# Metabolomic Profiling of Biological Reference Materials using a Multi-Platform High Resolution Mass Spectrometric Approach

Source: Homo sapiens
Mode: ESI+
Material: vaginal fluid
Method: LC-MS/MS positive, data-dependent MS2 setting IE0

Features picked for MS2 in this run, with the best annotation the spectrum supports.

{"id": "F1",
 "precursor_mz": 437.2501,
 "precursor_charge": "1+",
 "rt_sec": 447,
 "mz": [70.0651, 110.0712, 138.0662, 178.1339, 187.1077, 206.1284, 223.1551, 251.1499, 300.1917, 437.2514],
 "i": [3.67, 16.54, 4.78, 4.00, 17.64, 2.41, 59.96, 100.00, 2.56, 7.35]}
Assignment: C20H33N6O5+; most likely C20H32N6O5 as [M+H]+. No structure assigned.
Peak formulas, by exact mass: 437.2514: precursor; 251.1499: C12H19N4O2+ loss of C8H14N2O3; 223.1551: C11H19N4O+; 187.1077: C8H15N2O3+; 138.0662: C6H8N3O+; 110.0712: C5H8N3+
Possible structures for C20H32N6O5 [M+H]+ (probability): CCC(C)C(NC(=O)C(N)Cc1cnc[nH]1)C(=O)N1CCCC1C(=O)NC(C)C(=O)O (in silico): 9%; CC(C)CC(NC(=O)C(N)Cc1cnc[nH]1)C(=O)N1CCCC1C(=O)NC(C)C(=O)O (in silico): 4%; other: 87%

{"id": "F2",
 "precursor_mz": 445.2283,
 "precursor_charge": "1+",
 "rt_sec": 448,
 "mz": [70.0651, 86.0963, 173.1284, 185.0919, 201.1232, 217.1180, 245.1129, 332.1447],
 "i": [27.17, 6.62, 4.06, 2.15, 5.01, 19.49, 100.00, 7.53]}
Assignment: C19H33N4O8+; most likely C19H32N4O8 as [M+H]+. No structure assigned. Likely class: Polypeptides.
Peak formulas, by exact mass: 332.1447: C13H22N3O7+ loss of C6H11NO; 245.1129: C10H17N2O5+; 217.1180: C9H17N2O4+; 201.1232: C9H17N2O3+; 173.1284: C8H17N2O2+; 86.0963: C5H12N+; 70.0651: C4H8N+

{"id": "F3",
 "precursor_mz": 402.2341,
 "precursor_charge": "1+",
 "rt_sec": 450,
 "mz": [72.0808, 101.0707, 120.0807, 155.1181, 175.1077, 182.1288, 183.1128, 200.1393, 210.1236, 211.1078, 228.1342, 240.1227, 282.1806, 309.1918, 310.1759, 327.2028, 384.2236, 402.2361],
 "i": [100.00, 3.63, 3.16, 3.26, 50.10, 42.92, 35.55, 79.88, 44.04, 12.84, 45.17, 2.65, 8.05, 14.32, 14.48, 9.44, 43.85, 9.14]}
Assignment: C17H32N5O6+; most likely C17H31N5O6 as [M+H]+. No structure assigned.
Peak formulas, by exact mass: 402.2361: precursor; 384.2236: C17H30N5O5+ loss of H2O; 327.2028: C15H27N4O4+ loss of C2H5NO2; 310.1759: C15H24N3O4+ loss of C2H8N2O2; 309.1918: C15H25N4O3+ loss of C2H7NO3; 282.1806: C14H24N3O3+ loss of C3H8N2O3; 228.1342: C10H18N3O3+ loss of C7H14N2O3; 211.1078: C10H15N2O3+ loss of C7H17N3O3; 210.1236: C10H16N3O2+ loss of C7H16N2O4; 200.1393: C9H18N3O2+; 183.1128: C9H15N2O2+; 182.1288: C9H16N3O+; 175.1077: C7H15N2O3+; 72.0808: C4H10N+
Possible structures for C17H31N5O6 [M+H]+ (probability): CC(C)C(NC(=O)C(N)CCC(N)=O)C(=O)NC(C(=O)NCC(=O)O)C(C)C (in silico): 16%; other: 84%
